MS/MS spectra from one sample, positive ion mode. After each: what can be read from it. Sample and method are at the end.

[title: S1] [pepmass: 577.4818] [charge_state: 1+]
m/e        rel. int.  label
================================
76.0073    46
81.0704    97         C6H9+
95.0859    76         C7H11+
119.0854   999        C9H11+
121.1004   61         C9H13+
210.7565   50
218.8745   46
260.8240   57
559.4703   95         C36H63O4+ (H2O lost)
577.4814   202        precursor
Assignment: Best ion formula, uncertain: C36H65O5+. Retention 231 s.

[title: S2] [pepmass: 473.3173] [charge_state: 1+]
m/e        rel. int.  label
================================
57.0706    105        C4H9+
59.0611    117
249.0670   505        C13H14O3P+
305.1293   543        C17H22O3P+ (C12H24 lost)
361.1918   999        C21H30O3P+ (C8H16 lost)
417.2543   501        C25H38O3P+ (C4H8 lost)
473.3165   399        precursor
Assignment: Ion C29H46O3P+, likely [M+H]+ of C29H45O3P; structure open. Likely class: Benzene and substituted derivatives. Retention 233 s.
Chance of each structure for C29H45O3P [M+H]+: CC(C)(C)c1ccc(OP(C)(=O)Oc2ccc(C(C)(C)C)cc2C(C)(C)C)c(C(C)(C)C)c1, p=25%; bis(2,4-ditert-butylphenyl) methyl phosphite, COP(Oc1ccc(C(C)(C)C)cc1C(C)(C)C)Oc1ccc(C(C)(C)C)cc1C(C)(C)C, p=14%; Cc1cc(C(C)(C)C)c(OP(O)Oc2ccc(C(C)(C)C)cc2C(C)(C)C)c(C(C)(C)C)c1, p=11%; not listed, p=50%

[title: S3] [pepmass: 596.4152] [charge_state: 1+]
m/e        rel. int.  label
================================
57.0706    53         C4H9+
69.0705    92         C5H9+
71.0856    49         C5H11+
97.1012    61         C7H13+
135.8433   47
137.0595   999        C8H9O2+
141.0179   76         C6H5O4+
161.0591   52         C10H9O2+
164.9205   53
335.2434   54         C17H35O6+
403.3565   675        C27H47O2+ (C6H11NO6 lost)
543.3624   63
553.2171   51
585.4698   50
Assignment: Ion C33H58NO8+, likely [M+NH4]+ of C33H54O8; structure open. Retention 236 s.

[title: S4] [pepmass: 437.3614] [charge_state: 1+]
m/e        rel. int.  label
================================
67.0548    258        C5H7+
69.0704    623        C5H9+
71.0860    230        C5H11+
81.0703    536        C6H9+
83.0859    462        C6H11+
93.0702    181        C7H9+
95.0858    593        C7H11+
97.1014    523        C7H13+
109.1010   400        C8H13+
123.1167   212        C9H15+
206.8885   705
221.2262   261        C16H29+
401.3397   830
419.3530   999        C27H47O3+ (H2O lost)
Assignment: The ion is C27H49O4+. Retention 274 s.

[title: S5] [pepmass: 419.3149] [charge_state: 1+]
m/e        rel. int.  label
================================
57.0706    260        C4H9+
71.0861    627        C5H11+
85.1017    382        C6H13+
124.0245   44
149.0230   999        C8H5O3+
Assignment: Formula C26H42O4 ([M+H]+), rings plus double bonds: 6. No structure assigned. Retention 290 s.

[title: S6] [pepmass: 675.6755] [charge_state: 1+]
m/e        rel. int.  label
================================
57.0705    90         C4H9+
69.0704    163        C5H9+
81.0703    85         C6H9+
83.0859    138        C6H11+
95.0856    77         C7H11+
97.1015    153        C7H13+
109.1014   45         C8H13+
121.1010   42         C9H13+
135.1168   44         C10H15+
207.1546   118
303.3033   93
321.3136   138
338.3406   999        C22H44NO+
Assignment: The ion is C44H87N2O2+. Likely class: Fatty Acyls. Retention 293 s.

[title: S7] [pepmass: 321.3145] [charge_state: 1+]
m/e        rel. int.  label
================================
55.0550    123        C4H7+
57.0705    90         C4H9+
67.0549    133        C5H7+
69.0705    322        C5H9+
81.0703    231        C6H9+
83.0859    276        C6H11+
95.0858    229        C7H11+
97.1015    226        C7H13+
109.1013   146        C8H13+
111.1170   103        C8H15+
121.1012   93         C9H13+
135.1167   110        C10H15+ (C12H26O lost)
303.3042   168        C22H39+ (H2O lost)
321.3144   999        precursor
Assignment: The ion is C22H41O+. Likely class: Fatty Acyls. May be an in-source fragment. Retention 296 s.

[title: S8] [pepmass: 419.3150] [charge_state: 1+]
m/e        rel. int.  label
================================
57.0704    59         C4H9+
71.0862    148        C5H11+
85.1014    112        C6H13+
149.0231   999        C8H5O3+
206.8912   61
206.9155   58
Assignment: Best formula C26H42O4 as [M+H]+; not identified further. Retention 327 s.

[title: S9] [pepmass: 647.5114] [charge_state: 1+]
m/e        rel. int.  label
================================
86.0968    157        C5H12N+
125.0001   48         C2H6O4P+
184.0730   999        C5H15NO4P+
647.5099   45         precursor
Assignment: Level 3: SM 30:1;O2 | C35H71N2O6P | [M+H]+. Retention 348 s.

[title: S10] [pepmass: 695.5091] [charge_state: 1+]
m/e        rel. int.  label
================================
86.0968    476        C5H12N+
146.9812   406
459.2359   58
512.4443   905        C32H59NNaO2+ (C5H14NO4P lost)
636.4370   460        C34H64NNaO6P+ (C3H9N lost)
695.5104   999        precursor
Assignment: Ion C37H73N2NaO6P+, likely [M+Na]+ of C37H73N2O6P; structure open. Likely class: Sphingolipids. Retention 362 s.

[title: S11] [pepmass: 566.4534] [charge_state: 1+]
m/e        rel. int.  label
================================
60.0815    72         C3H10N+
86.0968    181        C5H12N+
104.1072   999        C5H14NO+
125.0000   90         C2H6O4P+
184.0731   181        C5H15NO4P+
566.4534   446        precursor
Assignment: The ion is C30H65NO6P+. Likely class: Glycerophospholipids. Retention 372 s.

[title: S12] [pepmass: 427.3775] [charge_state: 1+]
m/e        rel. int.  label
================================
57.0708    57         C4H9+
69.0705    90         C5H9+
71.0860    123        C5H11+
81.0704    55         C6H9+
121.1012   234        C9H13+
139.1114   443        C9H15O+
170.1662   62
185.1171   538        C10H17O3+
193.9930   50
203.1270   999        C10H19O4+
207.0985   414
244.9661   51
315.2508   65
Assignment: Ion C26H51O4+, likely [M+H]+ of C26H50O4; structure open. Likely class: Fatty Acyls. Retention 374 s.
Chance of each structure for C26H50O4 [M+H]+: bis (2ethylhexyl) sebacate, CCCCC(CC)COC(=O)CCCCCCCCC(=O)OCC(CC)CCCC, p=11%; Dioctyl sebacate, CCCCCCCCOC(=O)CCCCCCCCC(=O)OCCCCCCCC, p=8%; not listed, p=81%

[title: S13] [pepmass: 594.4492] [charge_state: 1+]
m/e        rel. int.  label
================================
60.0814    59         C3H10N+
86.0970    247        C5H12N+
104.1072   893        C5H14NO+
124.9998   59         C2H6O4P+
184.0731   999        C5H15NO4P+
594.4477   475        precursor
Assignment: lysophosphatidylcholine; LPC 23:0; C31H64NO7P; [M+H]+. Retention 378 s.

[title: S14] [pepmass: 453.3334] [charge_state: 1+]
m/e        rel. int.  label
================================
62.9844    48         C2NaO+
63.0520    44
187.0363   999        C9H8NaO3+
208.0932   249
453.3329   909        precursor
Assignment: The ion is C28H46NaO3+. This ion alone may not settle the call. Retention 382 s.

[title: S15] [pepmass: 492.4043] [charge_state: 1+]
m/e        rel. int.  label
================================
57.0706    299        C4H9+
71.0861    380        C5H11+
85.1013    427        C6H13+
99.1179    63         C7H15+
141.1634   94         C10H21+
149.0230   999        C8H5O3+
167.0336   113        C8H7O4+
202.0505   64
307.1891   57
476.3982   52
Assignment: Ion C30H54NO4+, likely [M+NH4]+ of C30H50O4; structure open. Likely class: Benzene and substituted derivatives. Retention 392 s.
Chance of each structure for C30H50O4 [M+NH4]+: Diundecyl phthalate, CCCCCCCCCCCOC(=O)c1ccccc1C(=O)OCCCCCCCCCCC, p=15%; bis(9-methyldecyl) benzene-1,2-dicarboxylate, CC(C)CCCCCCCCOC(=O)c1ccccc1C(=O)OCCCCCCCCC(C)C, p=11%; 1-O-decyl 2-O-dodecyl benzene-1,2-dicarboxylate, CCCCCCCCCCCCOC(=O)c1ccccc1C(=O)OCCCCCCCCCC, p=4%; not listed, p=70%

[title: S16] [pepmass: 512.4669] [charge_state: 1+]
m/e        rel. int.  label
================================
60.0815    106        C3H10N+
85.0288    999        C4H5O2+
89.0598    64
512.4670   729        precursor
Assignment: acylcarnitine; CAR 24:0; C31H61NO4; [M+H]+. Branching and the place of the chain on the backbone are not determined. Retention 398 s.

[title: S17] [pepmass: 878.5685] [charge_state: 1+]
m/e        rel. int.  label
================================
86.0969    216        C5H12N+
124.9997   129        C2H6O4P+
184.0729   999        C5H15NO4P+
878.5701   82         precursor
Assignment: Lipid: PC 44:12 (C52H80NO8P, [M+H]+). Retention 415 s.

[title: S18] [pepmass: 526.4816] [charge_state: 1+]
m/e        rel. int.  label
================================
71.0862    42         C5H11+
85.0289    999        C4H5O2+
89.0602    168
133.0855   69
177.1121   53
208.8150   142
474.7373   40
526.4850   713        precursor
Assignment: The ion is C32H64NO4+. Likely class: Fatty Acyls. Retention 457 s.

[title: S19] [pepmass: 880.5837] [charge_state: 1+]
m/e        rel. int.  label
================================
86.0970    220        C5H12N+
124.9999   111        C2H6O4P+
184.0731   999        C5H15NO4P+
880.5793   107        precursor
Assignment: PC 44:11, C52H82NO8P, [M+H]+; phosphatidylcholine by its class-specific fragments. Retention 458 s.

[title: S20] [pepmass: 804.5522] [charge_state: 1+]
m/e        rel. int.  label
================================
86.0968    181        C5H12N+
124.9998   101        C2H6O4P+
184.0729   999        C5H15NO4P+
804.5516   84         precursor
Assignment: phosphatidylcholine; PC 38:7; C46H78NO8P; [M+H]+. Retention 464 s.

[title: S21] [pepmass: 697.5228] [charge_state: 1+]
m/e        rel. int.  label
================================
71.0735    79
86.0968    548        C5H12N+
146.9814   506        C2H5NaO4P+
474.4670   70
514.4586   963        C32H61NNaO2+ (C5H14NO4P lost)
638.4510   489        C34H66NNaO6P+ (C3H9N lost)
697.5241   999        precursor
Assignment: The ion is C37H75N2NaO6P+. Likely class: Sphingolipids. Retention 490 s.

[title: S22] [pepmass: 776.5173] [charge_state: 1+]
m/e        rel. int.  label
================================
57.0707    101        C4H9+
67.0551    91         C5H7+
71.0736    101
81.0705    142        C6H9+
86.0968    750        C5H12N+
91.0548    58         C7H7+
95.0856    110        C7H11+
105.0702   93         C8H9+
119.0857   102        C9H11+
146.9814   999        C2H5NaO4P+
184.0731   368
593.4517   417
717.4460   231        C39H67NaO8P+ (C3H9N lost)
776.5169   869        precursor
Assignment: Ion C42H76NNaO8P+, likely [M+Na]+ of C42H76NO8P; structure open. Likely class: Glycerophospholipids. Retention 490 s.

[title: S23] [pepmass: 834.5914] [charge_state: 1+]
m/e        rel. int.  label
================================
86.0971    121        C5H12N+
146.9812   61
154.0976   70
184.0722   277
224.2371   53         C15H30N+
236.2369   999        C16H30N+
254.2469   52         C16H32NO+
264.2678   798        C18H34N+
282.2796   45         C18H36NO+
474.4681   65         C32H60NO+
492.4759   671        C32H62NO2+
515.4600   125
698.5245   189        C39H72NO9+ (C5H12O4 lost)
816.5765   173
Assignment: Ion C44H84NO13+, likely [M+H]+ of C44H83NO13; structure open. Likely class: Sphingolipids. Retention 493 s.

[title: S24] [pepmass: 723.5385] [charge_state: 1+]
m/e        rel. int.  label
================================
71.0736    100
86.0968    678        C5H12N+
146.9814   538        C2H5NaO4P+
280.2627   65
500.4799   72         C32H63NNaO+
540.4741   899        C34H63NNaO2+ (C5H14NO4P lost)
664.4664   349        C36H68NNaO6P+ (C3H9N lost)
723.5396   999        precursor
Assignment: The ion is C39H77N2NaO6P+. Likely class: Sphingolipids. Retention 504 s.

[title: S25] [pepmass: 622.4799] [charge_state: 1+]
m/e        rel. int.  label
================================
57.0706    52         C4H9+
60.0814    57         C3H10N+
86.0969    239        C5H12N+
104.1073   888        C5H14NO+
122.9471   46         CO5P+
125.0000   85         C2H6O4P+
184.0728   999        C5H15NO4P+
244.8507   45
433.6566   50
482.3903   44
505.8522   49
510.1881   58
622.4795   455        precursor
Assignment: The ion is C33H69NO7P+. Likely class: Glycerophospholipids. Retention 505 s.

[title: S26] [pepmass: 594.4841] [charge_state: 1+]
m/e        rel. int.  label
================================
60.0815    63         C3H10N+
86.0969    167        C5H12N+
104.1072   999        C5H14NO+
124.9998   89         C2H6O4P+
184.0730   195        C5H15NO4P+
594.4847   422        precursor
Assignment: The ion is C32H69NO6P+. Likely class: Glycerophospholipids. Retention 510 s.

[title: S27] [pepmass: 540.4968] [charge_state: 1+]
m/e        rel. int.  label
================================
57.0705    41         C4H9+
60.0814    102        C3H10N+
85.0288    999        C4H5O2+
207.1251   86
540.4973   674        precursor
Assignment: The ion is C33H66NO4+. Likely class: Fatty Acyls. Retention 515 s.

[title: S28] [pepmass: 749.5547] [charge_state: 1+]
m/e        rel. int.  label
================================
67.0548    42         C5H7+
71.0734    81
86.0968    748        C5H12N+
146.9814   459        C2H5NaO4P+
184.0725   92
526.4991   65
566.4897   999
690.4821   353        C38H70NNaO6P+ (C3H9N lost)
749.5554   816        precursor
Assignment: Ion C41H79N2NaO6P+, likely [M+Na]+ of C41H79N2O6P; structure open. Likely class: Sphingolipids. Retention 526 s.

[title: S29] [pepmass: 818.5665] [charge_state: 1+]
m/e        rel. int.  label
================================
86.0968    237        C5H12N+
125.0000   92         C2H6O4P+
184.0730   999        C5H15NO4P+
759.4330   40
Assignment: The ion is C47H81NO8P+. Likely class: Glycerophospholipids. Retention 536 s.

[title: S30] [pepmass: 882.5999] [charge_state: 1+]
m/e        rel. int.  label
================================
86.0967    220        C5H12N+
124.9995   120        C2H6O4P+
184.0730   999        C5H15NO4P+
283.0188   54
Assignment: Lipid: PC 44:10 (C52H84NO8P, [M+H]+). Retention 541 s.

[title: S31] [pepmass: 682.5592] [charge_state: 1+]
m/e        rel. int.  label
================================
252.2688   90         C17H34N+
264.2682   999        C18H34N+
282.2791   113        C18H36NO+
502.4972   73         C34H64NO+ (C6H12O6 lost)
682.5601   217        precursor
Assignment: Ion C40H76NO7+, likely [M+H-H2O]+ of C40H77NO8; structure open. Likely class: Sphingolipids. Retention 544 s.

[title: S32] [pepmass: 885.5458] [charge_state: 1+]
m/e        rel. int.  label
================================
67.0548    194        C5H7+
69.0703    63         C5H9+
79.0545    73         C6H7+
81.0703    204        C6H9+
83.0857    89         C6H11+
91.0545    180        C7H7+
93.0701    95         C7H9+
95.0856    213        C7H11+
109.1011   71         C8H13+
133.1013   65         C10H13+
135.1158   74
184.0718   63
339.2873   280
625.5200   999
Assignment: Ion C47H82O13P+, likely [M+H]+ of C47H81O13P; structure open. Likely class: Glycerophospholipids. Retention 545 s.

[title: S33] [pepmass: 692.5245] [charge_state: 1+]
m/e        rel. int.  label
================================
86.0968    173        C5H12N+
124.9997   88         C2H6O4P+
184.0730   999        C5H15NO4P+
185.0764   193
186.0777   169
692.5245   69         precursor
Assignment: Level 3: PC 29:0 | C37H74NO8P | [M+H]+. Retention 549 s.

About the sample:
Source: Homo sapiens
Instrument: Q-Exactive HF
Project: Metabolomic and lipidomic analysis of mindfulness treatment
